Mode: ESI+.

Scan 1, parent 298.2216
strong (>30%): 59.0496 [C3H7O+] 89.0597 [C4H9O2+] 103.0753 [C5H11O2+] 147.1015 [C7H15O3+]
medium (5-30%): 101.0597 [C5H9O2+] 117.0910 [C6H13O2+] 161.1172 [C8H17O3+] 165.1123 [C7H17O4+] 205.1436 [C10H21O4+ loss of C3H11NO2] 223.1542 [C10H23O5+ loss of C3H9NO] 281.1954 [C13H29O6+ loss of NH3]
weak (<5%): 57.0339 87.0440 107.0702 282.1987
Likely formula C13H28O6 ([M+NH4]+, ion C13H32NO6+). Likely class: Organooxygen compounds. Retention 161 s.
Ranked candidates for C13H28O6 [M+NH4]+: 0.09 COCCOCCCOCCOCCOCCOC (in silico) | 0.03 OCCCOCCCOCCCOCCOCCO (in silico) | 0.88 none of these

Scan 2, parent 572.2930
strong (>30%): 70.0654 [C4H8N+] 229.1546 [C11H21N2O3+]
medium (5-30%): 72.0810 [C4H10N+] 227.0667 [C9H11N2O5+] 245.0763 [C9H13N2O6+]
weak (<5%): 84.0446 86.0965 116.0707 181.0606 183.1492 199.0713 [C8H11N2O4+] 217.0816 230.1576
Composition C25H42N5O10+; not identified further. Likely class: Carboxylic acids and derivatives. Retention 162 s.

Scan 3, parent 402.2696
strong (>30%): 89.0597 [C4H9O2+] 133.0859 [C6H13O3+]
medium (5-30%): 70.0654 86.0965 177.1119 [C8H17O4+] 385.2424 [C17H37O9+ loss of NH3]
weak (<5%): 59.0496 72.0807 84.0810 87.0441 [C4H7O2+] 107.0705 147.1015 283.1728
Likely formula C17H36O9 ([M+NH4]+, ion C17H40NO9+). Retention 162 s.
Ranked candidates for C17H36O9 [M+NH4]+: 0.23 COCCOCCOCCOCCOCCOCCOCCOCCO | 0.06 OCCOCCOCCOCCCOCCOCCOCCOCCO (in silico) | 0.03 OCCOCCOCCCOCCOCCOCCOCCOCCO (in silico) | 0.68 none of these

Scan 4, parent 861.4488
strong (>30%): 70.0654 [C4H8N+] 98.0600 [C5H8NO+] 126.0549 [C6H8NO2+] 195.1129 [C10H15N2O2+] 279.1335 [C14H19N2O4+] 376.1865 473.2390
medium (5-30%): 167.1179 [C9H15N2O+] 570.2921 [C29H40N5O7+] 667.3423
weak (<5%): 62.9950 151.1236 190.9951 238.8728 280.1340 292.1655 306.6998 377.1925 474.2432 704.0485 722.0948 809.6772
Likely formula C44H60N8O10 ([M+H]+, ion C44H61N8O10+). Retention 163 s.
Ranked candidates for C44H60N8O10 [M+H]+: 0.22 O=C(O)C(Cc1ccc(O)cc1)NC(=O)C1CCCN1C(=O)C1CCCN1C(=O)C1CCCN1C(=O)C1CCCN1C(=O)C1CCCN1C(=O)C1CCCN1C(=O)C1CCCN1 (in silico) | 0.78 none of these

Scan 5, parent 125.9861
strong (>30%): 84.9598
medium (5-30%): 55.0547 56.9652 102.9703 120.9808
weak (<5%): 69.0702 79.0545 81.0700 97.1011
Unknown. Retention 163 s.

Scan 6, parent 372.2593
strong (>30%): 89.0598 [C4H9O2+] 133.0860 [C6H13O3+]
medium (5-30%): 59.0496 [C3H7O+] 70.0655 87.0442 [C4H7O2+] 103.0753 [C5H11O2+] 147.1015 [C7H15O3+] 177.1122 [C8H17O4+] 297.1903 [C13H29O7+ loss of C3H9NO] 355.2324 [C16H35O8+ loss of NH3]
weak (<5%): 86.0964 101.0598 107.0701 131.0701 151.0967 191.1283 [C9H19O4+] 195.1227 221.1384 239.1488
Likely formula C16H34O8 ([M+NH4]+, ion C16H38NO8+). Likely class: Organooxygen compounds. Retention 164 s.
Ranked candidates for C16H34O8 [M+NH4]+: 0.08 COCCOCCOCCOCCOCCOCCOCCOC | 0.06 CC(O)COC(C)COCCOCCOCCOCCOCCO (in silico) | 0.04 OCCCOCCOCCOCCOCCOCCOCCCO | 0.82 none of these

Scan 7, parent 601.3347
strong (>30%): 70.0654 [C4H8N+] 98.0600 [C5H8NO+] 126.0549 [C6H8NO2+] 195.1127 [C10H15N2O2+] 213.1233 [C10H17N2O3+] 310.1752 [C15H24N3O4+] 407.2293 [C20H31N4O5+]
medium (5-30%): 116.0705 [C5H10NO2+] 167.1176 [C9H15N2O+] 408.2313 504.2811 [C25H38N5O6+ loss of C5H7NO] 601.3353 [C30H45N6O7+ precursor]
weak (<5%): 86.0966 214.1265 311.1799
Likely formula C30H44N6O7 ([M+H]+, ion C30H45N6O7+). Retention 166 s.
Ranked candidates for C30H44N6O7 [M+H]+: 0.58 O=C(O)C1CCCN1C(=O)C1CCCN1C(=O)C1CCCN1C(=O)C1CCCN1C(=O)C1CCCN1C(=O)C1CCCN1 | 0.42 none of these

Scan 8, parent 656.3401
strong (>30%): 70.0654 [C4H8N+] 141.1022 [C7H13N2O+] 169.0971 [C8H13N2O2+] 226.1188 [C10H16N3O3+] 394.2086 [C18H28N5O5+]
medium (5-30%): 84.0445 [C4H6NO+] 101.0709 [C4H9N2O+] 115.0866 [C5H11N2O+] 198.1237 [C9H16N3O2+] 263.1387 [C14H19N2O3+] 266.1492 [C13H20N3O3+] 283.1757 323.1711 366.2139 488.2512 [C24H34N5O6+] 585.3052
weak (<5%): 71.0686 98.0599 [C5H8NO+] 120.0808 126.0550 [C6H8NO2+] 166.0862 [C9H12NO2+] 181.0973 195.1126 [C10H15N2O2+] 212.1398 227.1213 305.1602 395.2123 656.3408 [C32H46N7O8+ precursor]
Likely formula C32H45N7O8 ([M+H]+, ion C32H46N7O8+). Retention 167 s.
Ranked candidates for C32H45N7O8 [M+H]+: 0.22 CC(N)C(=O)N1CCCC1C(=O)N1CCCC1C(=O)NC(CCC(N)=O)C(=O)N1CCCC1C(=O)NC(Cc1ccccc1)C(=O)O (in silico) | 0.78 none of these

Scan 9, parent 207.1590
strong (>30%): 59.0496 [C3H7O+] 73.0650 [C4H9O+]
medium (5-30%): 84.9597 87.0805 [C5H11O+] 131.1068 [C7H15O2+ loss of C3H8O2]
weak (<5%): 57.0339 [C3H5O+] 89.0597 102.9703 143.9967
Likely formula C10H22O4 ([M+H]+, ion C10H23O4+). Likely class: Organooxygen compounds. Retention 167 s.
Ranked candidates for C10H22O4 [M+H]+: 0.18 3-[3-(3-methoxypropoxy)propoxy]propan-1-ol, COCCCOCCCOCCCO | 0.12 COCC(C)OCC(C)OCC(C)O | 0.70 none of these

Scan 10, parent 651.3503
strong (>30%): 70.0654 [C4H8N+] 120.0808 [C8H10N+] 126.0548 [C6H8NO2+] 213.1234 [C10H17N2O3+] 310.1754 [C15H24N3O4+] 407.2289 [C20H31N4O5+]
medium (5-30%): 98.0600 [C5H8NO+] 116.0705 [C5H10NO2+] 167.1180 [C9H15N2O+] 195.1134 [C10H15N2O2+] 217.1336 [C13H17N2O+] 342.1831
weak (<5%): 72.0811 86.0966 129.1022 155.0703 233.1653 245.1286 [C14H17N2O2+] 408.2330 504.2819 651.3513 [C34H47N6O7+ precursor]
Likely formula C34H46N6O7 ([M+H]+, ion C34H47N6O7+). Likely class: Polypeptides. Retention 168 s.
Ranked candidates for C34H46N6O7 [M+H]+: 0.15 NC(Cc1ccccc1)C(=O)N1CCCC1C(=O)N1CCCC1C(=O)N1CCCC1C(=O)N1CCCC1C(=O)N1CCCC1C(=O)O (in silico) | 0.85 none of these

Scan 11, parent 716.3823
strong (>30%): 70.0654 [C4H8N+] 86.0965 [C5H12N+] 167.0815 [C8H11N2O2+] 185.0919 [C8H13N2O3+] 280.1650 [C14H22N3O3+]
medium (5-30%): 157.0972 [C7H13N2O2+] 199.0710 [C8H11N2O4+] 199.1803 [C11H23N2O+] 201.1230 [C9H17N2O3+] 202.1186 [C8H16N3O3+] 203.1394 [C9H19N2O3+] 217.0816 [C8H13N2O5+] 227.1748 [C12H23N2O2+] 250.1183 [C12H16N3O3+] 252.1704 [C13H22N3O2+] 254.1137 270.1816 [C13H24N3O3+] 298.1756 [C14H24N3O4+] 365.1454 383.1564 383.2648 411.2588 478.2297 496.2407 500.3072 514.2513 [C22H36N5O9+] 609.3224 [C28H45N6O9+] 627.3325 [C28H47N6O10+ loss of C3H7NO2]
Likely formula C31H53N7O12 ([M+H]+, ion C31H54N7O12+). Likely class: Polypeptides. Retention 168 s.

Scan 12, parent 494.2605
strong (>30%): 70.0654 [C4H8N+]
medium (5-30%): 229.1548 [C11H21N2O3+] 266.1134 [C12H16N3O4+] 326.2073 [C16H28N3O4+] 335.1716 [C16H23N4O4+]
weak (<5%): 71.0689 86.0964 183.0763 [C8H11N2O3+] 238.1190 363.1667 [C17H23N4O5+]
Likely formula C23H35N5O7 ([M+H]+, ion C23H36N5O7+). Retention 169 s.

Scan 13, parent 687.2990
strong (>30%): 136.0757 [C8H10NO+] 249.1594 [C14H21N2O2+]
medium (5-30%): 70.0654 [C4H8N+] 86.0965 [C5H12N+] 133.0607 [C4H9N2O3+] 233.0920 [C12H13N2O3+] 248.0873 [C8H14N3O6+] 251.1024 [C12H15N2O4+] 277.1543 [C15H21N2O3+] 279.0969 [C13H15N2O5+] 279.1330 [C14H19N2O4+] 411.1506 [C17H23N4O8+]
weak (<5%): 137.0793 555.2467
Likely formula C32H42N6O11 ([M+H]+, ion C32H43N6O11+). Retention 170 s.
Ranked candidates for C32H42N6O11 [M+H]+: 0.30 CC(C)CC(NC(=O)C(N)Cc1ccc(O)cc1)C(=O)NC(Cc1ccc(O)cc1)C(=O)NC(CC(=O)O)C(=O)NC(CC(N)=O)C(=O)O | 0.05 CCC(C)C(NC(=O)C(N)Cc1ccc(O)cc1)C(=O)NC(Cc1ccc(O)cc1)C(=O)NC(CC(=O)O)C(=O)NC(CC(N)=O)C(=O)O (in silico) | 0.65 none of these

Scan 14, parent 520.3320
strong (>30%): 89.0597 [C4H9O2+] 133.0859 [C6H13O3+]
medium (5-30%): 87.0441 [C4H7O2+] 177.1121 [C8H17O4+] 503.3065 [C22H47O12+ loss of NH3]
weak (<5%): 131.0703 [C6H11O3+] 221.1385 [C10H21O5+]
Neutral formula C22H46O12 ([M+NH4]+); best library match undecaethylene glycol, SMILES OCCOCCOCCOCCOCCOCCOCCOCCOCCOCCOCCO. Class: Organic oxygen compounds > Organooxygen compounds. Retention 172 s.

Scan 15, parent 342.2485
strong (>30%): 59.0496 [C3H7O+] 89.0597 [C4H9O2+] 103.0753 [C5H11O2+] 133.0859 [C6H13O3+] 147.1015 [C7H15O3+]
medium (5-30%): 87.0441 [C4H7O2+] 101.0597 [C5H9O2+] 161.1172 [C8H17O3+] 191.1277 205.1435 209.1382 [C9H21O5+] 267.1801 [C12H27O6+ loss of C3H9NO] 325.2217 [C15H33O7+ loss of NH3]
weak (<5%): 57.0339 70.0654 85.0647 86.0964 90.0631 107.0702 117.0909 [C6H13O2+] 165.1119 223.1541 326.2251
Likely formula C15H32O7 ([M+NH4]+, ion C15H36NO7+). Likely class: Organooxygen compounds. Retention 172 s.
Ranked candidates for C15H32O7 [M+NH4]+: 0.11 CCOCCOCCOCCOCCOCCOCCOC | 0.08 COCCOCCCOCCOCCOCCOCCOC (in silico) | 0.03 OCCCOCCCOCCCOCCOCCOCCO (in silico) | 0.78 none of these

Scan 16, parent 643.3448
strong (>30%): 70.0654 [C4H8N+] 136.0757 [C8H10NO+] 229.1547 [C11H21N2O3+] 233.1284 [C13H17N2O2+]
medium (5-30%): 98.0600 [C5H8NO+] 126.0549 [C6H8NO2+] 127.0865 [C6H11N2O+] 155.0815 [C7H11N2O2+] 252.1340 [C12H18N3O3+] 261.1230 [C14H17N2O3+] 286.1757 [C13H24N3O4+] 383.2289 [C18H31N4O5+] 480.2816 [C23H38N5O6+] 643.3451 [C32H47N6O8+ precursor]
weak (<5%): 195.1127 358.1761 387.2032 415.1976 [C21H27N4O5+] 481.2844
Likely formula C32H46N6O8 ([M+H]+, ion C32H47N6O8+). Likely class: Polypeptides. Retention 173 s.
Ranked candidates for C32H46N6O8 [M+H]+: 0.09 CCC(C)C(NC(=O)C1CCCN1C(=O)CNC(=O)C1CCCN1C(=O)C1CCCN1C(=O)C(N)Cc1ccc(O)cc1)C(=O)O (in silico) | 0.07 CC(C)CC(NC(=O)C1CCCN1C(=O)CNC(=O)C1CCCN1C(=O)C1CCCN1C(=O)C(N)Cc1ccc(O)cc1)C(=O)O (in silico) | 0.84 none of these

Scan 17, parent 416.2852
strong (>30%): 89.0597 [C4H9O2+] 133.0859 [C6H13O3+]
medium (5-30%): 59.0496 [C3H7O+] 87.0441 [C4H7O2+] 103.0753 [C5H11O2+] 147.1015 [C7H15O3+] 177.1122 [C8H17O4+] 191.1278 [C9H19O4+] 399.2594 [C18H39O9+ loss of NH3]
weak (<5%): 70.0654 86.0964 90.0631 101.0598 107.0702 131.0702 239.1487 341.2156
Likely formula C18H38O9 ([M+NH4]+, ion C18H42NO9+). Likely class: Organooxygen compounds. Retention 175 s.
Ranked candidates for C18H38O9 [M+NH4]+: 0.13 CC(O)COC(C)COCCOCCOCCOCCOCCOCCO (in silico) | 0.05 COCCOCCOCCOCCOCCOCCOCCOCCCO | 0.05 COCCOCCOCCOCCOCCOCCOCCOCCOC | 0.03 CC(CO)OCC(C)OCCOCCOCCOCCOCCOCCO (in silico) | 0.74 none of these

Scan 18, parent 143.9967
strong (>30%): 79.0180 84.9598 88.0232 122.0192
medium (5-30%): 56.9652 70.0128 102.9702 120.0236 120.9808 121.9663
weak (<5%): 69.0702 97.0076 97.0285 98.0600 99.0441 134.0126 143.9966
No annotation. Retention 175 s.

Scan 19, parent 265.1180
strong (>30%): 133.0648 [C9H9O+]
medium (5-30%): 59.0496 [C3H7O+] 87.0551 [C3H7N2O+] 101.0599 [C5H9O2+] 248.0913 [C13H14NO4+ loss of NH3]
weak (<5%): 75.9352 131.0700 [C6H11O3+] 196.8166
Composition C13H17N2O4+; not identified further. Likely class: Carboxylic acids and derivatives. Retention 176 s.

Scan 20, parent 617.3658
strong (>30%): 70.0654 [C4H8N+] 86.0965 [C5H12N+] 98.0602 [C5H8NO+] 126.0549 [C6H8NO2+] 195.1127 [C10H15N2O2+] 213.1233 [C10H17N2O3+] 310.1750 [C15H24N3O4+] 407.2291 [C20H31N4O5+]
medium (5-30%): 116.0706 [C5H10NO2+] 136.0756 [C8H10NO+] 167.1178 [C9H15N2O+] 183.1490 [C10H19N2O+] 211.1435 [C11H19N2O2+] 408.2295 504.2818 [C25H38N5O6+]
weak (<5%): 72.0811 115.1304 214.1264 282.8257 308.1968 311.1790 377.2548 403.4706 405.2492 [C21H33N4O4+] 617.3635 [C31H49N6O7+ precursor]
Likely formula C31H48N6O7 ([M+H]+, ion C31H49N6O7+). Retention 177 s.
Ranked candidates for C31H48N6O7 [M+H]+: 0.23 CC(C)CC(N)C(=O)N1CCCC1C(=O)N1CCCC1C(=O)N1CCCC1C(=O)N1CCCC1C(=O)N1CCCC1C(=O)O | 0.12 CCC(C)C(N)C(=O)N1CCCC1C(=O)N1CCCC1C(=O)N1CCCC1C(=O)N1CCCC1C(=O)N1CCCC1C(=O)O (in silico) | 0.65 none of these

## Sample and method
Organism or sample type: Homo sapiens
Acquired on: Q Exactive
Preparation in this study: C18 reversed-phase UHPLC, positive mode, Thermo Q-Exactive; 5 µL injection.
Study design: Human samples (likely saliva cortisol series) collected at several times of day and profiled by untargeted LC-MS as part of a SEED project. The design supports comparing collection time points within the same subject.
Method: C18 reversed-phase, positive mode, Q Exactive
Time: 12:00
Project: SEED - - part 1 Jan 2018
Tags: SEED, Human
